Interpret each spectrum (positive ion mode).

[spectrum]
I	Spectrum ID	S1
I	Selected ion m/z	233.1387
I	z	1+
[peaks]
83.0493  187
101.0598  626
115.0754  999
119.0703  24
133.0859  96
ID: Ion C11H21O5+, likely [M+H]+ of C11H20O5; structure open. Confidence 0.99. Eluted at 3.3 min.
Assigned peaks: 83.0493 = C5H7O+ (loss of C6H14O4) | 101.0598 = C5H9O2+ (loss of C6H12O3) | 115.0754 = C6H11O2+ (loss of C5H10O3) | 133.0859 = C6H13O3+ (loss of C5H8O2)

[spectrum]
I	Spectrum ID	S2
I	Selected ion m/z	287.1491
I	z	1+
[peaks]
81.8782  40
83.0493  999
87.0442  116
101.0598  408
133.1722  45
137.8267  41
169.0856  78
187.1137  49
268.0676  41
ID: The ion is C14H23O6+. Confidence 0.99. Eluted at 3.3 min.
Assigned peaks: 83.0493 = C5H7O+ | 87.0442 = C4H7O2+ | 101.0598 = C5H9O2+ (loss of C9H14O4) | 169.0856 = C9H13O3+ (loss of C5H10O3)

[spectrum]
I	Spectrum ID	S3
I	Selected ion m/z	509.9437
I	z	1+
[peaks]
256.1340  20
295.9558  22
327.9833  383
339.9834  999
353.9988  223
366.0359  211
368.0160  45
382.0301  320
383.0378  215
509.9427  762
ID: No confident match or formula. Eluted at 3.4 min.

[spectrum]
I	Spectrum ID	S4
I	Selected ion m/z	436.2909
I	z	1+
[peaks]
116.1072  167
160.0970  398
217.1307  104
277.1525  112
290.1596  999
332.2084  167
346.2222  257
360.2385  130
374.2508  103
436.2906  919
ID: Tentative composition C21H42NO8+. Confidence 0.51. Eluted at 3.3 min.
Assigned peaks: 116.1072 = C6H14NO+ | 160.0970 = C7H14NO3+ | 290.1596 = C13H24NO6+ (loss of C8H18O2) | 332.2084 = C16H30NO6+ (loss of C5H12O2) | 346.2222 = C17H32NO6+ (loss of C4H10O2) | 360.2385 = C18H34NO6+ (loss of C3H8O2) | 436.2906 = precursor

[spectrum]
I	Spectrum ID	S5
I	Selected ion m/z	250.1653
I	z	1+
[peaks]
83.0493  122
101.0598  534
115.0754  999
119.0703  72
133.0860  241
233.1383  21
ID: The ion is C11H24NO5+. Confidence 1.00. Eluted at 3.3 min.
Assigned peaks: 83.0493 = C5H7O+ (loss of C6H17NO4) | 101.0598 = C5H9O2+ (loss of C6H15NO3) | 115.0754 = C6H11O2+ (loss of C5H13NO3) | 119.0703 = C5H11O3+ (loss of C6H13NO2) | 133.0860 = C6H13O3+ (loss of C5H11NO2)

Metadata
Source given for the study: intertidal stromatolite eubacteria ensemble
Mass spectrometer: Q Exactive
Preparation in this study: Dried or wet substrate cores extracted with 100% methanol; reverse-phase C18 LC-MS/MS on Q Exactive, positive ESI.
Sample: method: C18 reverse phase, positive ESI, Q Exactive; core depth: top; material: stromatolite substrate core; extract: methanol (100%)
Dataset: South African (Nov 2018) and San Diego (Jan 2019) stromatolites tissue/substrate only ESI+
